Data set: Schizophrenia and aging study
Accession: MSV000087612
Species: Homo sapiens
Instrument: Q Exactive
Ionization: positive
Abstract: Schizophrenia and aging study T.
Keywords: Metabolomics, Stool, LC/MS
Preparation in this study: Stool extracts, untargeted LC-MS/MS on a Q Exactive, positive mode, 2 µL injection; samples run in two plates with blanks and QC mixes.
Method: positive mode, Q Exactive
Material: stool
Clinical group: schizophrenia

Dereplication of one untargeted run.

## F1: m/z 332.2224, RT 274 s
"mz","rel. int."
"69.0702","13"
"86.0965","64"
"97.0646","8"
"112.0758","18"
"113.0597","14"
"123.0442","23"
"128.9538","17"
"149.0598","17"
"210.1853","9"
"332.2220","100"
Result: Composition C20H30NO3+; not identified further.
Assigned peaks: m/z 69.0702 C5H9+; m/z 86.0965 C5H12N+; m/z 97.0646 C6H9O+; m/z 112.0758 C6H10NO+; m/z 113.0597 C6H9O2+; m/z 123.0442 C7H7O2+; m/z 149.0598 C9H9O2+; m/z 210.1853 C13H24NO+; m/z 332.2220 C20H30NO3+ (precursor)

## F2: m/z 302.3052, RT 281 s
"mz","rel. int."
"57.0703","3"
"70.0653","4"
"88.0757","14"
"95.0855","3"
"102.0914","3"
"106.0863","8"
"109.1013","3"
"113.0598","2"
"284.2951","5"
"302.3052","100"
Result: Composition C18H40NO2+; not identified further.
Assigned peaks: m/z 57.0703 C4H9+; m/z 95.0855 C7H11+; m/z 109.1013 C8H13+; m/z 284.2951 C18H38NO+ loss of H2O; m/z 302.3052 C18H40NO2+ (precursor)

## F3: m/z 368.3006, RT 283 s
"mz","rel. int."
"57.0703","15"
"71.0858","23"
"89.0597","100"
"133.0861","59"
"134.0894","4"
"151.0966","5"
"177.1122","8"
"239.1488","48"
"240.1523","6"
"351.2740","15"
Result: Likely formula C18H38O6 ([M+NH4]+, ion C18H42NO6+). Likely class: Organooxygen compounds.
Assigned peaks: m/z 57.0703 C4H9+; m/z 71.0858 C5H11+; m/z 89.0597 C4H9O2+; m/z 133.0861 C6H13O3+; m/z 151.0966 C6H15O4+; m/z 177.1122 C8H17O4+; m/z 239.1488 C10H23O6+; m/z 351.2740 C18H39O6+ loss of NH3
Structure candidates for C18H38O6 [M+NH4]+, most likely first: 3,6,9,12,15-Pentaoxatricosan-1-ol, CCCCCCCCOCCOCCOCCOCCOCCO 0.29; CCC(C)CCCCOCCOCCOCCOCCOCCO 0.11; none of these 0.60

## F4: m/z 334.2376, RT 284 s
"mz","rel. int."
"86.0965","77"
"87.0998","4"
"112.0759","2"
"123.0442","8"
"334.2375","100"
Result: Likely formula C20H31NO3 ([M+H]+, ion C20H32NO3+).
Assigned peaks: m/z 86.0965 C5H12N+; m/z 123.0442 C7H7O2+; m/z 334.2375 C20H32NO3+ (precursor)
Structure candidates for C20H31NO3 [M+H]+, most likely first: O=C(CCCCCCCCc1ccc(O)c(O)c1)N1CCCCC1 (in silico) 0.22; none of these 0.78

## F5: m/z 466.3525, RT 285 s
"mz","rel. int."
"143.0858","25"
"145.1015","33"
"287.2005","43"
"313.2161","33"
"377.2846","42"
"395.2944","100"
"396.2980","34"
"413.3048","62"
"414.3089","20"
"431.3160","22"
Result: Likely formula C27H44O5 ([M+NH4]+, ion C27H48NO5+). Likely class: Steroids and steroid derivatives.
Assigned peaks: m/z 143.0858 C11H11+; m/z 145.1015 C11H13+; m/z 377.2846 C27H37O+ loss of H11NO4; m/z 395.2944 C27H39O2+ loss of H9NO3; m/z 413.3048 C27H41O3+ loss of 2 H2O + NH3; m/z 431.3160 C27H43O4+ loss of H2O + NH3
Structure candidates for C27H44O5 [M+NH4]+, most likely first: 3alpha,12alpha-Dihydroxy-7-oxo-5beta-cholestan-26-oic acid, CC(CCCC(C)C1CCC2C3C(=O)CC4CC(O)CCC4(C)C3CC(O)C12C)C(=O)O 0.15; CC1(C)CCC(C(C)(O)C2CCC3(O)C4=CCC5CC(O)C(O)CC5(C)C4CCC23C)O1 0.04; none of these 0.81

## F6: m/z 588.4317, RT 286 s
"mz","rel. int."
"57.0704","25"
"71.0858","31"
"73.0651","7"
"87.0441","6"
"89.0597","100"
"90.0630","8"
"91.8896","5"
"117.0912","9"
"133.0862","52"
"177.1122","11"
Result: Likely formula C28H58O11 ([M+NH4]+, ion C28H62NO11+). Likely class: Organooxygen compounds.
Assigned peaks: m/z 57.0704 C4H9+; m/z 71.0858 C5H11+; m/z 73.0651 C4H9O+; m/z 87.0441 C4H7O2+; m/z 89.0597 C4H9O2+; m/z 117.0912 C6H13O2+; m/z 133.0862 C6H13O3+; m/z 177.1122 C8H17O4+
Structure candidates for C28H58O11 [M+NH4]+, most likely first: CCCCCCCCOCCOCCOCCOCCOCCOCCOCCOCCOCCOCCO 0.50; CCCCC(CC)COCCOCCOCCOCCOCCOCCOCCOCCOCCOCCO 0.06; none of these 0.44

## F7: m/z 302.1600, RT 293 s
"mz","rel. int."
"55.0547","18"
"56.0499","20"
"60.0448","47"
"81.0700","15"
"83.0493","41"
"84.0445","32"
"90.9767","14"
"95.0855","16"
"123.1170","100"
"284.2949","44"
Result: Composition C14H24NO6+; not identified further.
Assigned peaks: m/z 55.0547 C4H7+; m/z 56.0499 C3H6N+; m/z 60.0448 C2H6NO+; m/z 81.0700 C6H9+; m/z 83.0493 C5H7O+; m/z 84.0445 C4H6NO+; m/z 95.0855 C7H11+; m/z 123.1170 C9H15+

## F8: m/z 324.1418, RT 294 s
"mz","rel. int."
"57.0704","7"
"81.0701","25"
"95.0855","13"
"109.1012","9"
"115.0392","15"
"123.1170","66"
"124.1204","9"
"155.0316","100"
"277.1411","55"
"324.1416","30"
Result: Likely formula C14H23NO6 ([M+Na]+, ion C14H23NNaO6+). Likely class: Fatty Acyls.
Assigned peaks: m/z 57.0704 C4H9+; m/z 81.0701 C6H9+; m/z 95.0855 C7H11+; m/z 109.1012 C8H13+; m/z 115.0392 C5H7O3+; m/z 123.1170 C9H15+; m/z 155.0316 C5H8NaO4+; m/z 324.1416 C14H23NNaO6+ (precursor)
